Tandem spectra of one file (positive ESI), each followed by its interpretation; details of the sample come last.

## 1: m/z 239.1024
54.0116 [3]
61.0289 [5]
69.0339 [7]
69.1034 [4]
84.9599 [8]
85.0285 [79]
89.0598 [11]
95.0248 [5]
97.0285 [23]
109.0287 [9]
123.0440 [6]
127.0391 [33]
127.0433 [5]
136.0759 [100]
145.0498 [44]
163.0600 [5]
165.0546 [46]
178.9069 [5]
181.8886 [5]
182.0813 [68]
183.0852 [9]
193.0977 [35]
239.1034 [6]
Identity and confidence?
Best formula C11H14N2O4 as [M+H]+; not identified further. Retention time: 0.5 min.
Peaks: 61.0289 = C2H5O2+; 69.0339 = C4H5O+; 85.0285 = C4H5O2+; 89.0598 = C4H9O2+; 95.0248 = C4H3N2O+; 97.0285 = C5H5O2+; 109.0287 = C6H5O2+; 123.0440 = C7H7O2+; 127.0391 = C6H7O3+; 136.0759 = C8H10NO+; 145.0498 = C6H9O4+; 165.0546 = C9H9O3+; 182.0813 = C9H12NO3+; 193.0977 = C10H13N2O2+; 239.1034 = C11H15N2O4+ (precursor)

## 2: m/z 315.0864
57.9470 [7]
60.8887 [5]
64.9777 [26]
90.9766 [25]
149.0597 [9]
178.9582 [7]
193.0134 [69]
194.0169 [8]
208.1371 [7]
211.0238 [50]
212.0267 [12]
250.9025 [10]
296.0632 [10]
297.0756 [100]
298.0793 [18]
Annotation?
C17H15O6+; most likely C17H14O6 as [M+H]+. No structure assigned. Estimated probability 0.95. Retention time: 4.2 min.
Peaks: 149.0597 = C9H9O2+; 193.0134 = C9H5O5+; 211.0238 = C9H7O6+; 297.0756 = C17H13O5+

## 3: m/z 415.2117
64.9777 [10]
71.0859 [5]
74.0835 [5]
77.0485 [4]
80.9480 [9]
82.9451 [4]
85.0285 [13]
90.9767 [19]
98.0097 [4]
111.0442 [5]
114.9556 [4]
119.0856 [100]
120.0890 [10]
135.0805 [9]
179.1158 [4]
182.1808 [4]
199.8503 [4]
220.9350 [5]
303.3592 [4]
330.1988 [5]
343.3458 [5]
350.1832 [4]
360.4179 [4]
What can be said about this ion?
Composition C24H31O6+; not identified further. Estimated probability 0.93. Retention time: 4.6 min.
Peaks: 71.0859 = C5H11+; 85.0285 = C4H5O2+; 111.0442 = C6H7O2+; 119.0856 = C9H11+; 135.0805 = C9H11O+
Candidates for C24H30O6 [M+H]+, with the chance of each: Austinoneol, C=C1C2(C)CC3=C(C)C4(C=CC(=O)OC4(C)C)CCC3(C)C1(C(=O)OC)C(=O)C2O 0.13; other 0.87

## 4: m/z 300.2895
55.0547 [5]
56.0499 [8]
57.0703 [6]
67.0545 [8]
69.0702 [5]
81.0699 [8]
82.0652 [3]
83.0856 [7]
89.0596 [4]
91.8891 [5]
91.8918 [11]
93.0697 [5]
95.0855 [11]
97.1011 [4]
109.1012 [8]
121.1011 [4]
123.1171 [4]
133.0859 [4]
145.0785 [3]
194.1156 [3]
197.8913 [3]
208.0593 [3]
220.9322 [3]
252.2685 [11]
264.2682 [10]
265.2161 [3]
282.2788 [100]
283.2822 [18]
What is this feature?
C18H38NO2+; most likely C18H37NO2 as [M+H]+. No structure assigned. Estimated probability 0.99. Retention time: 4.9 min.
Peaks: 55.0547 = C4H7+; 56.0499 = C3H6N+; 57.0703 = C4H9+; 67.0545 = C5H7+; 69.0702 = C5H9+; 81.0699 = C6H9+; 83.0856 = C6H11+; 93.0697 = C7H9+; 95.0855 = C7H11+; 97.1011 = C7H13+; 109.1012 = C8H13+; 252.2685 = C17H34N+; 264.2682 = C18H34N+; 282.2788 = C18H36NO+
Candidates for C18H37NO2 [M+H]+, with the chance of each: 6-dodecyl-2-(hydroxymethyl)piperidin-3-ol, CCCCCCCCCCCCC1CCC(O)C(CO)N1 0.04; 1-[(2S,3R)-3-(hydroxymethyl)aziridin-2-yl]pentadecan-1-ol, CCCCCCCCCCCCCCC(O)C1NC1CO 0.04; 5-hydroxy,3E-sphingosine, CCCCCCCCCCCCCC(O)C=CC(N)CO 0.03; other 0.89

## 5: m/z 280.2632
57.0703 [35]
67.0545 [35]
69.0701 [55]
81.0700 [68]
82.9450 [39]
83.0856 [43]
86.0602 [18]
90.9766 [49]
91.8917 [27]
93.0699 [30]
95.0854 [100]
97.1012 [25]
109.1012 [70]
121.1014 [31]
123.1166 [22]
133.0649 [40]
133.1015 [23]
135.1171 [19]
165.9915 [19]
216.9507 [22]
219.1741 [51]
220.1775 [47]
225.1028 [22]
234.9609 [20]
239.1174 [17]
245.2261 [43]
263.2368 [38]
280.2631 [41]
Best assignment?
Composition C18H34NO+; not identified further. Estimated probability 1.00. Retention time: 5.2 min.
Peaks: 57.0703 = C4H9+; 67.0545 = C5H7+; 69.0701 = C5H9+; 81.0700 = C6H9+; 83.0856 = C6H11+; 93.0699 = C7H9+; 95.0854 = C7H11+; 97.1012 = C7H13+; 109.1012 = C8H13+; 121.1014 = C9H13+; 123.1166 = C9H15+; 133.1015 = C10H13+; 135.1171 = C10H15+; 245.2261 = C18H29+; 263.2368 = C18H31O+; 280.2631 = C18H34NO+ (precursor)

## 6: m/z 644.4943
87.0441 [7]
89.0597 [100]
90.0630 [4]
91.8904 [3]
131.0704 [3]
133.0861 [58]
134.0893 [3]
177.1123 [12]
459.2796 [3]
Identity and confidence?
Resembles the [M+NH4]+ spectrum of Polidocanol (CCCCCCCCCCCCOCCOCCOCCOCCOCCOCCOCCOCCOCCO, m/z 600.4681); the precursor differs by +C2H4O. Likely C32H66O11, observed as [M+NH4]+. The formula is firmer than the structure. Retention time: 5.8 min.
Peaks: 87.0441 = C4H7O2+; 89.0597 = C4H9O2+; 131.0704 = C6H11O3+; 133.0861 = C6H13O3+; 177.1123 = C8H17O4+; 459.2796 = C20H43O11+

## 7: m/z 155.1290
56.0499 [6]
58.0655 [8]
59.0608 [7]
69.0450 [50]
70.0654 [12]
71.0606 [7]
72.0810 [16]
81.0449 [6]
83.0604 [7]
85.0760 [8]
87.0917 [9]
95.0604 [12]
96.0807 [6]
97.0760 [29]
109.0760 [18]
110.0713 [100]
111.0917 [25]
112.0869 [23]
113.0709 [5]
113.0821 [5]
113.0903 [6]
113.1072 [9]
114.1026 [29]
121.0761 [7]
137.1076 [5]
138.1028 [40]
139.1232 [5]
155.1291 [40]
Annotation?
Composition C7H15N4+; not identified further. Estimated probability 0.99. Retention time: 7.9 min.
Peaks: 56.0499 = C3H6N+; 58.0655 = C3H8N+; 59.0608 = C2H7N2+; 69.0450 = C3H5N2+; 70.0654 = C4H8N+; 71.0606 = C3H7N2+; 72.0810 = C4H10N+; 81.0449 = C4H5N2+; 83.0604 = C4H7N2+; 85.0760 = C4H9N2+; 87.0917 = C4H11N2+; 95.0604 = C5H7N2+; 96.0807 = C6H10N+; 97.0760 = C5H9N2+; 109.0760 = C6H9N2+; 110.0713 = C5H8N3+; 111.0917 = C6H11N2+; 112.0869 = C5H10N3+; 113.0821 = C4H9N4+; 113.1072 = C6H13N2+; 114.1026 = C5H12N3+; 138.1028 = C7H12N3+; 155.1291 = C7H15N4+ (precursor)

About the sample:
Source: Mus sp.
Acquired on: Q Exactive
Preparation in this study: GI contents extracted with 200 ul 95% EtOH, lyophilized by centrifugal concentration, resuspended in 50% MeOH with 1 uM sulfadimethoxine; Thermo Q Exactive LC-MS.
Sample: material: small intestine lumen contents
Project: Mice GI lumen contents
